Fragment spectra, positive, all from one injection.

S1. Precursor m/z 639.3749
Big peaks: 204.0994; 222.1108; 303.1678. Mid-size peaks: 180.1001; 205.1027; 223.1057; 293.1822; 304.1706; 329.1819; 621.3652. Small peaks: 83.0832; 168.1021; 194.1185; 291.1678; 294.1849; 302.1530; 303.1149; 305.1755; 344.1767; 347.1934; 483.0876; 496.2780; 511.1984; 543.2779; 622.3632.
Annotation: Formula C30H48F2N8O5 ([M+H]+), rings plus double bonds: 10. No structure assigned. Elutes at 4.9 min.
Assigned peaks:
- 168.1021 C6H15FNO3+
- 194.1185 C6H14F2N5+
- 496.2780 C23H36F2N7O3+ (loss of C7H13NO2)
- 543.2779 C23H37F2N8O5+ (loss of C7H12)
- 621.3652 C30H47F2N8O4+ (loss of H2O)

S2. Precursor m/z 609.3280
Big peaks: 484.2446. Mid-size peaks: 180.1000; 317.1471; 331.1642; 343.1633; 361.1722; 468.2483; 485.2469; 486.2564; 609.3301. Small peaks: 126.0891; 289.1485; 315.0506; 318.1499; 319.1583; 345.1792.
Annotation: Ion C33H45N4O7+, likely [M+H]+ of C33H44N4O7; structure open. Class: Tetrapyrroles and derivatives. Elutes at 5.0 min.
Assigned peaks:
- 180.1000 C10H14NO2+
- 289.1485 C11H21N4O5+
- 317.1471 C17H21N2O4+
- 319.1583 C12H23N4O6+
- 343.1633 C19H23N2O4+
- 361.1722 C19H25N2O5+
- 468.2483 C31H34NO3+ (loss of C2H11N3O4)
- 484.2446 C31H34NO4+ (loss of C2H11N3O3)

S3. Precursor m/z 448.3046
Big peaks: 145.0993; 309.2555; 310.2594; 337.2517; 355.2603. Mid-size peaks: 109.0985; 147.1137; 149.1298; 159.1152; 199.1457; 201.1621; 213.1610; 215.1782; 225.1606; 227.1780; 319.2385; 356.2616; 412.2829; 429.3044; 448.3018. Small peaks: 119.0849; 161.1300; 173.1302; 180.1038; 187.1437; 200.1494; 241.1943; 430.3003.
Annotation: Ion C26H42NO5+, likely [M+H]+ of C26H41NO5; structure open. Class: Steroids and steroid derivatives. Elutes at 5.0 min.
Ranked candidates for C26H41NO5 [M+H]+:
- CC(CCC(=O)NCC(=O)O)C1CCC2C3CCC4CC(O)CCC4(C)C3CC(=O)C12C (in silico): 0.12
- not listed: 0.88
Assigned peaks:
- 119.0849 C9H11+
- 145.0993 C11H13+
- 159.1152 C12H15+
- 161.1300 C12H17+
- 173.1302 C13H17+
- 199.1457 C15H19+
- 201.1621 C15H21+
- 213.1610 C16H21+
- 215.1782 C16H23+
- 225.1606 C17H21+
- 227.1780 C17H23+
- 309.2555 C23H33+ (loss of C3H9NO5)
- 319.2385 C24H31+ (loss of C2H11NO5)
- 355.2603 C24H35O2+ (loss of C2H7NO3)
- 412.2829 C26H38NO3+ (loss of 2 H2O)
- 448.3018 C26H42NO5+ (precursor)

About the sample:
Organism or sample type: Homo sapiens
MS platform: maXis
Preparation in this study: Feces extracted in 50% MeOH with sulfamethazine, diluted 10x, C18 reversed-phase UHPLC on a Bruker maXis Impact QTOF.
Run details: treatment: no buffer; extract: 50% methanol; method: C18 RP-UHPLC, Bruker maXis Impact; material: feces; clinical group: HIV infection with opioid and methamphetamine addiction
Study: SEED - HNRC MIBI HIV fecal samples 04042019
Tags: CMI, SEED, HIV, fecal, Human
Repository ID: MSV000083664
